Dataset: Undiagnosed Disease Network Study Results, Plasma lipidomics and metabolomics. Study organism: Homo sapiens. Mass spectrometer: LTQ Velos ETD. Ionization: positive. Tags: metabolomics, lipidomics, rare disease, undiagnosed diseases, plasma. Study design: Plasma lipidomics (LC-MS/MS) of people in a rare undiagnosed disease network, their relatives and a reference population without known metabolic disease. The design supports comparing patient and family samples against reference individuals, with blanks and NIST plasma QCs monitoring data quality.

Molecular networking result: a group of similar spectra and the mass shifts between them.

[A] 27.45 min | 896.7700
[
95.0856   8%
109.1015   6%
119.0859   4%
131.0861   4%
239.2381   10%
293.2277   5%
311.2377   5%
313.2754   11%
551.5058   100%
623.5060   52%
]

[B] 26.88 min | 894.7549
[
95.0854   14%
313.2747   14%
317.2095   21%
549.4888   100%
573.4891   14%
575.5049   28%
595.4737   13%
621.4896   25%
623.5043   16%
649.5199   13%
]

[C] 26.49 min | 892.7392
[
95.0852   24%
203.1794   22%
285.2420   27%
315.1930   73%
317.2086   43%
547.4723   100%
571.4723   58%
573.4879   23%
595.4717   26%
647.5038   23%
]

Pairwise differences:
B vs C: delta m/z 2.0157, +H2
A vs B: delta m/z 2.0151, +H2

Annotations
C: [M+NH4]+ of TG 54:8, C57H94O6 (rule-based lipid annotation).
B: Lipid: TG 54:7 (C57H96O6, [M+NH4]+).
A: Peaks explained: 623.5060 C41H67O4+, 551.5058 C35H67O4+, 313.2754 C19H37O3+, 239.2381 C16H31O+. Level 3: TG 54:6 | C57H98O6 | [M+NH4]+.
